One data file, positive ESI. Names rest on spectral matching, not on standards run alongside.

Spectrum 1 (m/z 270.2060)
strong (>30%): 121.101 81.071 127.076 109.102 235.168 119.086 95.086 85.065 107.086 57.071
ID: Ion C15H28NO3+, likely [M+NH4]+ of C15H24O3; structure open.
Annotated peaks: m/z 57.071 C4H9+; m/z 81.071 C6H9+; m/z 85.065 C5H9O+; m/z 95.086 C7H11+; m/z 107.086 C8H11+; m/z 109.102 C8H13+; m/z 119.086 C9H11+; m/z 121.101 C9H13+; m/z 127.076 C7H11O2+

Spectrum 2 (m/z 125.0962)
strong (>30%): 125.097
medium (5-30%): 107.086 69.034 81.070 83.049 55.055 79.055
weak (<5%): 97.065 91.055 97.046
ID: Ion formula C8H13O+; adduct and structure open.
Annotated peaks: m/z 55.055 C4H7+; m/z 69.034 C4H5O+; m/z 79.055 C6H7+; m/z 81.070 C6H9+; m/z 83.049 C5H7O+; m/z 91.055 C7H7+; m/z 97.065 C6H9O+; m/z 107.086 C8H11+; m/z 125.097 C8H13O+ (precursor)

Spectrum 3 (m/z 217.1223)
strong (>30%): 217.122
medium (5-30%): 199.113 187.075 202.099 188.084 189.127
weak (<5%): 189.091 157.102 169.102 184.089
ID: Ion formula C14H17O2+; adduct and structure open.
Annotated peaks: m/z 157.102 C12H13+; m/z 169.102 C13H13+; m/z 184.089 C13H12O+•; m/z 188.084 C12H12O2+•; m/z 189.091 C12H13O2+; m/z 199.113 C14H15O+; m/z 202.099 C13H14O2+•; m/z 217.122 C14H17O2+ (precursor)

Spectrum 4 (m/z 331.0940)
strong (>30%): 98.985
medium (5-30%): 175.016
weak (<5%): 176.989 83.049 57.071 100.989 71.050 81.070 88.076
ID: Ion C16H20KO5+, likely [M+K]+ of C16H20O5; structure open. Another ion of the same compound would help confirm this.
Annotated peaks: m/z 98.985 C2H4KO2+; m/z 175.016 C8H8KO2+

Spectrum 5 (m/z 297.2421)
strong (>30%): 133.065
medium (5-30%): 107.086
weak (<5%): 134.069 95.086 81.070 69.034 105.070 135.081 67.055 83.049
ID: Ion formula C18H33O3+; adduct and structure open.
Annotated peaks: m/z 81.070 C6H9+; m/z 95.086 C7H11+; m/z 107.086 C8H11+; m/z 133.065 C9H9O+

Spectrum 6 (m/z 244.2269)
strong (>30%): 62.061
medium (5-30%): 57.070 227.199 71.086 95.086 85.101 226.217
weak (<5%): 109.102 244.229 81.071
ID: C14H29NO2, seen as [M+H]+. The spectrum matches N-lauroylethanolamine, CCCCCCCCCCCC(=O)NCCO (MSI level 2). Branching and double-bond position are not determined by this spectrum.
Annotated peaks: m/z 57.070 C4H9+; m/z 62.061 C2H8NO+; m/z 71.086 C5H11+; m/z 81.071 C6H9+; m/z 95.086 C7H11+; m/z 109.102 C8H13+; m/z 226.217 C14H28NO+; m/z 244.229 C14H30NO2+ (precursor)

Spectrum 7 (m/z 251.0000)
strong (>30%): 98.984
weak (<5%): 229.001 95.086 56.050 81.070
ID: Ion C6H14Cl2O4P+, likely [M+H]+ of C6H13Cl2O4P; structure open.
Possible structures for C6H13Cl2O4P [M+H]+ (probability): Bis-(1-chloro-2-propyl) phosphate, CC(CCl)OP(=O)(O)OC(C)CCl 0.51; something else 0.49

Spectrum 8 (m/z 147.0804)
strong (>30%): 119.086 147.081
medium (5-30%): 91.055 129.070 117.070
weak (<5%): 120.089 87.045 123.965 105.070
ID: Ion formula C10H11O+; adduct and structure open.
Annotated peaks: m/z 91.055 C7H7+; m/z 117.070 C9H9+; m/z 119.086 C9H11+; m/z 129.070 C10H9+; m/z 147.081 C10H11O+ (precursor)

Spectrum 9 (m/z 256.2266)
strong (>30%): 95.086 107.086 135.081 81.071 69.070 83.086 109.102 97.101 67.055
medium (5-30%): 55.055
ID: Ion C15H30NO2+, likely [M+NH4]+ of C15H26O2; structure open.
Annotated peaks: m/z 55.055 C4H7+; m/z 67.055 C5H7+; m/z 69.070 C5H9+; m/z 81.071 C6H9+; m/z 83.086 C6H11+; m/z 95.086 C7H11+; m/z 97.101 C7H13+; m/z 107.086 C8H11+; m/z 109.102 C8H13+; m/z 135.081 C9H11O+

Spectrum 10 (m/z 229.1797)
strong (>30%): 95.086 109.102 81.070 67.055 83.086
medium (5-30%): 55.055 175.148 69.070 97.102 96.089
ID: Ion formula C13H25O3+; adduct and structure open.
Annotated peaks: m/z 55.055 C4H7+; m/z 67.055 C5H7+; m/z 69.070 C5H9+; m/z 81.070 C6H9+; m/z 83.086 C6H11+; m/z 95.086 C7H11+; m/z 97.102 C7H13+; m/z 109.102 C8H13+; m/z 175.148 C13H19+

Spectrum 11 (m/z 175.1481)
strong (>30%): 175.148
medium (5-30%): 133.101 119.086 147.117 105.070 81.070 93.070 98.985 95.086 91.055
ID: Ion formula C13H19+; adduct and structure open. May be an in-source fragment.
Annotated peaks: m/z 81.070 C6H9+; m/z 91.055 C7H7+; m/z 93.070 C7H9+; m/z 95.086 C7H11+; m/z 105.070 C8H9+; m/z 119.086 C9H11+; m/z 133.101 C10H13+; m/z 147.117 C11H15+; m/z 175.148 C13H19+ (precursor)

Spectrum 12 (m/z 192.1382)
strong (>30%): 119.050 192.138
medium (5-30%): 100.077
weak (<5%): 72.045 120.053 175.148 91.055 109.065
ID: Ion formula C12H18NO+; adduct and structure open. Class: Benzene and substituted derivatives.
Annotated peaks: m/z 72.045 C3H6NO+; m/z 100.077 C5H10NO+; m/z 119.050 C8H7O+; m/z 192.138 C12H18NO+ (precursor)

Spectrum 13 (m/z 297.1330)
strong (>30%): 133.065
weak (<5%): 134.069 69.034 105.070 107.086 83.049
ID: Ion C15H21O6+, likely [M+H]+ of C15H20O6; structure open.
Annotated peaks: m/z 133.065 C9H9O+

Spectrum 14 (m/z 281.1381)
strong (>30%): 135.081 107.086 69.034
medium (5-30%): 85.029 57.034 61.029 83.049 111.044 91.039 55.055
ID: Ion formula C15H21O5+; adduct and structure open.
Possible structures for C15H22O6 [M+H-H2O]+ (probability): Cc1ccc(C2OC(CO)C(O)C(C(O)CO)O2)cc1C 0.27; Cc1ccc(C2OCC(O)C(C(O)C(O)CO)O2)cc1C 0.09; Cc1ccc(C2OCC(O)C(C(O)C(O)CO)O2)c(C)c1 0.07; something else 0.57
Annotated peaks: m/z 55.055 C4H7+; m/z 57.034 C3H5O+; m/z 61.029 C2H5O2+; m/z 69.034 C4H5O+; m/z 83.049 C5H7O+; m/z 85.029 C4H5O2+; m/z 91.039 C3H7O3+; m/z 107.086 C8H11+; m/z 111.044 C6H7O2+; m/z 135.081 C9H11O+

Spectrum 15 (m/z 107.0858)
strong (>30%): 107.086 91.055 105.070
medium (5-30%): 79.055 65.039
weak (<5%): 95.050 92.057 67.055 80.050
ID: Ion formula C8H11+; adduct and structure open.
Possible structures for C8H12O [M+H-H2O]+ (probability): 2,5-dimethylcyclohexa-2,4-dien-1-ol, CC1=CC=C(C)C(O)C1 0.07; 1,5-dimethylcyclohexa-2,4-dien-1-ol, CC1=CC=CC(C)(O)C1 0.06; 1,4-dimethylcyclohexa-2,4-dien-1-ol, CC1=CCC(C)(O)C=C1 0.05; something else 0.82
Annotated peaks: m/z 65.039 C5H5+; m/z 79.055 C6H7+; m/z 91.055 C7H7+; m/z 107.086 C8H11+ (precursor)

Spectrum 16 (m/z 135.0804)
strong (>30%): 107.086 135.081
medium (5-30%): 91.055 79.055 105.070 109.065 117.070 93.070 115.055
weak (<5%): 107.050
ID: Ion formula C9H11O+; adduct and structure open. May be an in-source fragment of scan 14.
Annotated peaks: m/z 79.055 C6H7+; m/z 91.055 C7H7+; m/z 93.070 C7H9+; m/z 105.070 C8H9+; m/z 107.050 C7H7O+; m/z 107.086 C8H11+; m/z 109.065 C7H9O+; m/z 117.070 C9H9+; m/z 135.081 C9H11O+ (precursor)

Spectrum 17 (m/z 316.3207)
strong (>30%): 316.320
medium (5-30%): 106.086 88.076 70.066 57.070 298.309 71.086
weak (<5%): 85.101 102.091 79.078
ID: Ion formula C19H42NO2+; adduct and structure open.
Annotated peaks: m/z 57.070 C4H9+; m/z 71.086 C5H11+; m/z 85.101 C6H13+; m/z 316.320 C19H42NO2+ (precursor)

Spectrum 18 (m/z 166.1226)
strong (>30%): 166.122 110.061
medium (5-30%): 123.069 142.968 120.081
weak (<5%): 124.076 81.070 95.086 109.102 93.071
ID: Ion formula C10H16NO+; adduct and structure open.
Annotated peaks: m/z 81.070 C6H9+; m/z 95.086 C7H11+; m/z 109.102 C8H13+; m/z 110.061 C6H8NO+; m/z 120.081 C8H10N+; m/z 123.069 C7H9NO+•; m/z 124.076 C7H10NO+; m/z 166.122 C10H16NO+ (precursor)

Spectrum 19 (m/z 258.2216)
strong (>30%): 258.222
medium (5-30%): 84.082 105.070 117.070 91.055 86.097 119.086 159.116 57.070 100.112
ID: Ion formula C18H28N+; adduct and structure open.
Annotated peaks: m/z 57.070 C4H9+; m/z 84.082 C5H10N+; m/z 86.097 C5H12N+; m/z 91.055 C7H7+; m/z 100.112 C6H14N+; m/z 105.070 C8H9+; m/z 117.070 C9H9+; m/z 119.086 C9H11+; m/z 258.222 C18H28N+ (precursor)

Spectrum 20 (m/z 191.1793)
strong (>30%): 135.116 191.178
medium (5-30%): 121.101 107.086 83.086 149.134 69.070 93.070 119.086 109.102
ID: Ion formula C14H23+; adduct and structure open.
Possible structures for C14H24O [M+H-H2O]+ (probability): CC(C)=CC1(O)C2(C)CCC(C2)C1(C)C 0.08; 2-methyl-4-(2,6,6-trimethylcyclohexen-1-yl)but-3-en-2-ol, CC1=C(C=CC(C)(C)O)C(C)(C)CCC1 0.04; 1,2,3,3,5,6-hexamethylbicyclo[2.2.2]oct-5-en-2-ol, CC1=C(C)C2(C)CCC1C(C)(C)C2(C)O 0.03; something else 0.85
Annotated peaks: m/z 69.070 C5H9+; m/z 83.086 C6H11+; m/z 93.070 C7H9+; m/z 107.086 C8H11+; m/z 109.102 C8H13+; m/z 119.086 C9H11+; m/z 121.101 C9H13+; m/z 135.116 C10H15+; m/z 149.134 C11H17+; m/z 191.178 C14H23+ (precursor)

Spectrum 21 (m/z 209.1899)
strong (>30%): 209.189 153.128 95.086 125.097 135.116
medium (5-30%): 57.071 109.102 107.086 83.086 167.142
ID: 2,4,7,9-Tetramethyl-5-decyne-4,7-diol, C14H26O2, [M+H-H2O]+, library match (level 2). SMILES CC(C)CC(C)(O)C#CC(C)(O)CC(C)C.
Annotated peaks: m/z 57.071 C4H9+ (*CC(C)C); m/z 83.086 C6H11+; m/z 95.086 C7H11+; m/z 107.086 C8H11+; m/z 109.102 C8H13+; m/z 125.097 C8H13O+ (*C#CC(C)(O)CC(C)C); m/z 135.116 C10H15+; m/z 153.128 C10H17O+; m/z 209.189 C14H25O+ (precursor)

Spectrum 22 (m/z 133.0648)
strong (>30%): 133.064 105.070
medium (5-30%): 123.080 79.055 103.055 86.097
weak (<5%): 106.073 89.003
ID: Ion formula C9H9O+; adduct and structure open.
Annotated peaks: m/z 79.055 C6H7+; m/z 103.055 C8H7+; m/z 105.070 C8H9+; m/z 133.064 C9H9O+ (precursor)

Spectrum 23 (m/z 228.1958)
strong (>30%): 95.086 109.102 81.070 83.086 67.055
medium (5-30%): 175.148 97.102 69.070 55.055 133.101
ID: Ion formula C13H26NO2+; adduct and structure open. Class: Fatty Acyls.
Annotated peaks: m/z 55.055 C4H7+; m/z 67.055 C5H7+; m/z 69.070 C5H9+; m/z 81.070 C6H9+; m/z 83.086 C6H11+; m/z 95.086 C7H11+; m/z 97.102 C7H13+; m/z 109.102 C8H13+; m/z 133.101 C10H13+; m/z 175.148 C13H19+

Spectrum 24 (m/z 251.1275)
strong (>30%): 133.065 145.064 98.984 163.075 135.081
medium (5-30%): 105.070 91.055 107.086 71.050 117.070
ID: Ion C14H19O4+, likely [M+H]+ of C14H18O4; structure open.
Possible structures for C14H18O4 [M+H]+ (probability): Cc1ccc(C2(CO)CO2)c(OC(=O)C(C)C)c1 0.21; something else 0.79
Annotated peaks: m/z 71.050 C4H7O+; m/z 91.055 C7H7+; m/z 105.070 C8H9+; m/z 107.086 C8H11+; m/z 117.070 C9H9+; m/z 133.065 C9H9O+; m/z 135.081 C9H11O+; m/z 163.075 C10H11O2+

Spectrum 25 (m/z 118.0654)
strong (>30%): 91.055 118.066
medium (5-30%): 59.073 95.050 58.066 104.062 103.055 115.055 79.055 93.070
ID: Ion formula C8H8N+; adduct and structure open.
Annotated peaks: m/z 79.055 C6H7+; m/z 91.055 C7H7+; m/z 118.066 C8H8N+ (precursor)

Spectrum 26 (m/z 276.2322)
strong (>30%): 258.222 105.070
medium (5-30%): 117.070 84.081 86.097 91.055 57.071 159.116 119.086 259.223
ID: Ion C18H30NO+, likely [M+H]+ of C18H29NO; structure open.
Annotated peaks: m/z 57.071 C4H9+; m/z 84.081 C5H10N+; m/z 86.097 C5H12N+; m/z 91.055 C7H7+; m/z 105.070 C8H9+; m/z 117.070 C9H9+; m/z 119.086 C9H11+; m/z 258.222 C18H28N+

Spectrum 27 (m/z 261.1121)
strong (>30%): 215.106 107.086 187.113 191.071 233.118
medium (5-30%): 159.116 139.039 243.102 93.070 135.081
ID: Ion formula C15H17O4+; adduct and structure open.
Possible structures for C15H16O4 [M+H]+ (probability): Lindenanolide E, CC1=C(CC2(C)C(C=O)=C(C)C3CC32)C(=O)OC1=O 0.30; CC(=Cc1cc(C)c(C=O)o1)CCC1=CCOC1=O 0.06; Linderane, CC1=CCCC23OC2C(OC3=O)c2c(C)coc2C1 0.03; CC(C)=C1C(=O)OC(=O)C1=C(C)c1cc(C)oc1C 0.03; something else 0.58
Annotated peaks: m/z 93.070 C7H9+; m/z 107.086 C8H11+; m/z 135.081 C9H11O+; m/z 139.039 C7H7O3+; m/z 187.113 C13H15O+; m/z 191.071 C11H11O3+; m/z 215.106 C14H15O2+; m/z 233.118 C14H17O3+; m/z 243.102 C15H15O3+

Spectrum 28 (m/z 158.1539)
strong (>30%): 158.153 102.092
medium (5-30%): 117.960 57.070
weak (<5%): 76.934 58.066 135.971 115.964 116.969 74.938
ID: Ion C9H20NO+, likely [M+H]+ of C9H19NO; structure open.
Annotated peaks: m/z 57.070 C4H9+; m/z 58.066 C3H8N+; m/z 102.092 C5H12NO+; m/z 158.153 C9H20NO+ (precursor)

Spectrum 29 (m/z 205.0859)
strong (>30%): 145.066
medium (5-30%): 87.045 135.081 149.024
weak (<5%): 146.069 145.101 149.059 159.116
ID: Ion formula C12H13O3+; adduct and structure open.
Annotated peaks: m/z 87.045 C4H7O2+; m/z 135.081 C9H11O+; m/z 145.066 C10H9O+; m/z 149.024 C8H5O3+

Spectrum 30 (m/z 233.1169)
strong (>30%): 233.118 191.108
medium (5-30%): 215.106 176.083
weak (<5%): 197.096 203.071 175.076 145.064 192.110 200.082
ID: Ion C14H17O3+, likely [M+H]+ of C14H16O3; structure open.
Possible structures for C14H16O3 [M+H]+ (probability): Encecalin, COc1cc2c(cc1C(C)=O)C=CC(C)(C)O2 0.12; 1-(7-hydroxy-2,2,5-trimethylchromen-6-yl)ethanone, CC(=O)c1c(O)cc2c(c1C)C=CC(C)(C)O2 0.06; something else 0.82
Annotated peaks: m/z 175.076 C11H11O2+; m/z 176.083 C11H12O2+•; m/z 191.108 C12H15O2+; m/z 203.071 C12H11O3+; m/z 233.118 C14H17O3+ (precursor)

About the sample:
Study organism: Rattus norvegicus
Instrument: Thermo Q Exactive HF-X Orbitrap
Preparation in this study: Cells washed with PBS, quenched in methanol, extracted with methanol:water 4:1 by freeze-thaw, reconstituted in methanol:water 7:3. HSS T3 reversed-phase UPLC, Q Exactive HF-X, positive and negative ESI, full scan m/z 75-1000 with data-dependent MS2.
Method: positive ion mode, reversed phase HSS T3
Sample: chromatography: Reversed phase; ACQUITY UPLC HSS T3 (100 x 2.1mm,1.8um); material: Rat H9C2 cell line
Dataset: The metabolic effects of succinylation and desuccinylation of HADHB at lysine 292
